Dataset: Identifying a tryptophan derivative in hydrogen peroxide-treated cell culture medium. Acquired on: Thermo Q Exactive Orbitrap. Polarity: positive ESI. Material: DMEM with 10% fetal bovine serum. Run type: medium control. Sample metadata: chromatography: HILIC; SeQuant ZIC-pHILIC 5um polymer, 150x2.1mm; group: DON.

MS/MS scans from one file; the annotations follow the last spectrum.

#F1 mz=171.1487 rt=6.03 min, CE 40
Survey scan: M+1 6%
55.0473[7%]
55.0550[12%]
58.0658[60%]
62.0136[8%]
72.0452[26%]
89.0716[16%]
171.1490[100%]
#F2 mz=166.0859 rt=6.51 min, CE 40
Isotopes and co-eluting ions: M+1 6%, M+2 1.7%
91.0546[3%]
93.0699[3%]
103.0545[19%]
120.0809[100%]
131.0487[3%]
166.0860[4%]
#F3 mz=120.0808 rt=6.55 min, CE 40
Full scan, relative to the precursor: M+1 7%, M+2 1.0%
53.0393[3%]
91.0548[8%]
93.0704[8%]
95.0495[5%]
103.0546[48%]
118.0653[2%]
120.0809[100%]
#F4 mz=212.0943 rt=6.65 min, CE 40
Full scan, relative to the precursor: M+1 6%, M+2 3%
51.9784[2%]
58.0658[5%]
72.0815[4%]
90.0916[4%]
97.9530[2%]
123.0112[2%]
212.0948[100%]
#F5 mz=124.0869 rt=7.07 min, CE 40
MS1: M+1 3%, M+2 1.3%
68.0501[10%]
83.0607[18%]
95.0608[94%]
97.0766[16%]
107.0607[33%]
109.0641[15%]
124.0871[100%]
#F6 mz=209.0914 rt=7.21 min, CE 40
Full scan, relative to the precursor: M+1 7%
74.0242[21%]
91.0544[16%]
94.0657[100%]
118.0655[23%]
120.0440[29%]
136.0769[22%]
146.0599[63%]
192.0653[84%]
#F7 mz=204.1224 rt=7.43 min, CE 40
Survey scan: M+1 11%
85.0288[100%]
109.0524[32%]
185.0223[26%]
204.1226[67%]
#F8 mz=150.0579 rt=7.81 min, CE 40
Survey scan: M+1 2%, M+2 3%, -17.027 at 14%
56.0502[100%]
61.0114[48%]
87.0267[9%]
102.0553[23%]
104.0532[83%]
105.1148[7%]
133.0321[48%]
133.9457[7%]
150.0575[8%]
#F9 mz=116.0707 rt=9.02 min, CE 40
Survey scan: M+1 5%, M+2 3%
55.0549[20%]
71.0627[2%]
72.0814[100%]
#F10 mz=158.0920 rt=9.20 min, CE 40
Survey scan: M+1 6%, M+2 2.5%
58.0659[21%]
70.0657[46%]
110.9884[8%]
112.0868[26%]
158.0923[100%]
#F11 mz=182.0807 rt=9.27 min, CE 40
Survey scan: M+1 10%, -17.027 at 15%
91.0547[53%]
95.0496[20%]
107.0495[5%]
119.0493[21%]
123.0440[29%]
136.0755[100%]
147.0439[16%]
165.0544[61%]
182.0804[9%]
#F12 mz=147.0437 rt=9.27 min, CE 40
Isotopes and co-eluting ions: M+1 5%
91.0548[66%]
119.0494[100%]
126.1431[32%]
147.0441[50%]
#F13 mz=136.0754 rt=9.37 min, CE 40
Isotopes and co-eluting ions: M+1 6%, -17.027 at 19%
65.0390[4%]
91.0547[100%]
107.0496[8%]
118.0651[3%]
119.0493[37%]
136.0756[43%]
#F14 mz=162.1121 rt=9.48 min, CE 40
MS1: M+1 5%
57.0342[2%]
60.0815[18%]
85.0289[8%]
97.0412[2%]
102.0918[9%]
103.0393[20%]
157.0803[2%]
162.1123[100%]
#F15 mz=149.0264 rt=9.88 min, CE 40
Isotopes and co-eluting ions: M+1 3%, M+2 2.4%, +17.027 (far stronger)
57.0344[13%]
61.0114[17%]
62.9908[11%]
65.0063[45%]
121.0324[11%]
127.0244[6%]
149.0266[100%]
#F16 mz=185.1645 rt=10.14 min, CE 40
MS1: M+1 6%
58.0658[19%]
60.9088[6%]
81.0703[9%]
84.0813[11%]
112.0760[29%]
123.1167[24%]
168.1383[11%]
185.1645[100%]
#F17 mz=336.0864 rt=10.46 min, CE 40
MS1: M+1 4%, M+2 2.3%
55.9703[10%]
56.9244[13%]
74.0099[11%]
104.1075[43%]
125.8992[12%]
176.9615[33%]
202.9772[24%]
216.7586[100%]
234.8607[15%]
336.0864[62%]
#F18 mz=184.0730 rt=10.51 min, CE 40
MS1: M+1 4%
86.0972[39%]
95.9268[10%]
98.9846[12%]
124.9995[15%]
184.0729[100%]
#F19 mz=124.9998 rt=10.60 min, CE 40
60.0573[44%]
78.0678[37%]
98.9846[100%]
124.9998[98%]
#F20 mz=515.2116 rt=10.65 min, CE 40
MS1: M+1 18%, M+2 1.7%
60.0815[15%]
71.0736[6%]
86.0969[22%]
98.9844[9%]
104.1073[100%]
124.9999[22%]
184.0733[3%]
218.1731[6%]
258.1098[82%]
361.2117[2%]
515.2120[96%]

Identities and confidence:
F1 (171.1487): Ion formula C9H19N2O+; adduct and structure open.
Annotated peaks: 55.0550: C4H7+ | 58.0658: C3H8N+ | 72.0452: C3H6NO+ (loss of C6H13N) | 89.0716: C3H9N2O+ (loss of C6H10) | 171.1490: precursor
F2 (166.0859): Neutral formula C9H11NO2 ([M+H]+); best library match Phenylalanine, SMILES NC(Cc1ccccc1)C(=O)O.
Annotated peaks: 91.0546: C7H7+ (loss of C2H5NO2) | 93.0699: C7H9+ (loss of C2H3NO2) | 103.0545: C8H7+ (loss of CH5NO2) | 120.0809: C8H10N+ (loss of CH2O2) | 131.0487: C9H7O+ (loss of H2O + NH3) | 166.0860: precursor
F3 (120.0808): Ion formula C8H10N+; adduct and structure open. May be an in-source fragment. Estimated probability 1.00.
Annotated peaks: 53.0393: C4H5+ (loss of C4H5N) | 91.0548: C7H7+ (loss of CH3N) | 93.0704: C7H9+ (loss of HCN) | 103.0546: C8H7+ (loss of NH3) | 120.0809: precursor
F4 (212.0943): Ion formula C7H18NO4S+; adduct and structure open.
Annotated peaks: 58.0658: C3H8N+ | 72.0815: C4H10N+ | 90.0916: C4H12NO+ | 123.0112: C3H7O3S+ (loss of C4H11NO) | 212.0948: precursor
Ranked candidates for C7H17NO4S [M+H]+: C[N+](C)(CCO)CCCS(=O)(=O)[O-] (30%) | not listed (70%)
F5 (124.0869): Ion formula C6H10N3+; adduct and structure open.
Annotated peaks: 68.0501: C4H6N+ (loss of C2H4N2) | 83.0607: C4H7N2+ (loss of C2H3N) | 95.0608: C5H7N2+ (loss of CH3N) | 97.0766: C5H9N2+ (loss of HCN) | 107.0607: C6H7N2+ (loss of NH3) | 109.0641: C5H7N3+• | 124.0871: precursor
F6 (209.0914): Putatively Kynurenine (C10H12N2O3, [M+H]+): Nc1ccccc1C(=O)CC(N)C(=O)O. Class: Organic oxygen compounds > Organooxygen compounds.
Annotated peaks: 74.0242: C2H4NO2+ | 91.0544: C7H7+ | 94.0657: C6H8N+ (*c1ccccc1N) | 118.0655: C8H8N+ (loss of C2H5NO3) | 120.0440: C7H6NO+ (*C(=O)c1ccccc1N) | 136.0769: C8H10NO+ (*CC(=O)c1ccccc1N) | 146.0599: C9H8NO+ (loss of CH5NO2) | 192.0653: C10H10NO3+ (loss of NH3)
F7 (204.1224): Ion formula C9H18NO4+; adduct and structure open.
Annotated peaks: 85.0288: C4H5O2+ | 109.0524: C6H7NO+• | 204.1226: precursor
F8 (150.0579): [M+H]+ of Methionine (C5H11NO2S); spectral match. NC(CCSC)C(=O)O. Class: Organic acids and derivatives / Carboxylic acids and derivatives.
Annotated peaks: 56.0502: C3H6N+ (loss of C2H6O2S) | 61.0114: C2H5S+ (loss of C3H7NO2) | 87.0267: C4H7S+ (loss of CH5NO2) | 102.0553: C4H8NO2+ (loss of CH4S) | 104.0532: C4H10NS+ (loss of CH2O2) | 133.0321: C5H9O2S+ (loss of NH3) | 150.0575: precursor
F9 (116.0707): Ion formula C5H10NO2+; adduct and structure open.
Annotated peaks: 55.0549: C4H7+ (loss of CH3NO2) | 72.0814: C4H10N+ (loss of CO2)
F10 (158.0920): Ion formula C6H12N3O2+; adduct and structure open. Class: Carboxylic acids and derivatives.
Annotated peaks: 58.0659: C3H8N+ | 70.0657: C4H8N+ (loss of C2H4N2O2) | 112.0868: C5H10N3+ (loss of CH2O2) | 158.0923: precursor
F11 (182.0807): Tyrosine, NC(Cc1ccc(O)cc1)C(=O)O; C9H11NO3, [M+H]+. No standard was run. Class: Carboxylic acids and derivatives.
Annotated peaks: 91.0547: C7H7+ benzyl/tropylium | 95.0496: C6H7O+ (*c1ccc(O)cc1) | 107.0495: C7H7O+ hydroxybenzyl | 119.0493: C8H7O+ (loss of CH5NO2) | 123.0440: C7H7O2+ (loss of C2H5NO) | 136.0755: C8H10NO+ tyrosine immonium | 147.0439: C9H7O2+ (loss of H2O + NH3) | 165.0544: C9H9O3+ (loss of NH3) | 182.0804: precursor
Ranked candidates for C9H11NO3 [M+H]+: Tyrosine, NC(Cc1ccc(O)cc1)C(=O)O (91%) | not listed (9%)
F12 (147.0437): Ion formula C9H7O2+; adduct and structure open. Estimated probability 1.00.
Annotated peaks: 91.0548: C7H7+ (loss of C2O2) | 119.0494: C8H7O+ (loss of CO) | 147.0441: precursor
F13 (136.0754): Ion formula C8H10NO+; adduct and structure open. Estimated probability 1.00.
Annotated peaks: 65.0390: C5H5+ (loss of C3H5NO) | 91.0547: C7H7+ (loss of CH3NO) | 107.0496: C7H7O+ (loss of CH3N) | 119.0493: C8H7O+ (loss of NH3) | 136.0756: precursor
F14 (162.1121): Ion formula C7H16NO3+; adduct and structure open. Class: Organonitrogen compounds. Estimated probability 1.00.
Annotated peaks: 57.0342: C3H5O+ | 60.0815: C3H10N+ | 85.0289: C4H5O2+ (loss of C3H11NO) | 102.0918: C5H12NO+ (loss of C2H4O2) | 103.0393: C4H7O3+ (loss of C3H9N) | 162.1123: precursor
F15 (149.0264): Ion formula C5H9O3S+; adduct and structure open. Estimated probability 0.99.
Annotated peaks: 57.0344: C3H5O+ (loss of C2H4O2S) | 61.0114: C2H5S+ (loss of C3H4O3) | 62.9908: CH3OS+ (loss of C4H6O2) | 65.0063: CH5OS+ (loss of C4H4O2) | 121.0324: C4H9O2S+ (loss of CO) | 149.0266: precursor
F16 (185.1645): Ion formula C10H21N2O+; adduct and structure open.
Annotated peaks: 58.0658: C3H8N+ | 81.0703: C6H9+ | 84.0813: C5H10N+ | 112.0760: C6H10NO+ (loss of C4H11N) | 123.1167: C9H15+ (loss of CH6N2O) | 168.1383: C10H18NO+ (loss of NH3) | 185.1645: precursor
F17 (336.0864): No annotation.
F18 (184.0730): Ion formula C5H15NO4P+; adduct and structure open. Estimated probability 0.99.
Annotated peaks: 86.0972: C5H12N+ (loss of H3PO4) | 98.9846: H4O4P+ (loss of C5H11N) | 124.9995: C2H6O4P+ (loss of C3H9N) | 184.0729: precursor
F19 (124.9998): Ion formula C2H6O4P+; adduct and structure open. May be an in-source fragment. Estimated probability 0.97.
Annotated peaks: 98.9846: H4O4P+ (loss of C2H2) | 124.9998: precursor
F20 (515.2116): Ion formula C16H41N2O12P2+; adduct and structure open. Class: Glycerophospholipids.
Annotated peaks: 60.0815: C3H10N+ | 86.0969: C5H12N+ | 98.9844: H4O4P+ | 104.1073: C5H14NO+ | 124.9999: C2H6O4P+ | 258.1098: C12H18O6+• | 515.2120: precursor
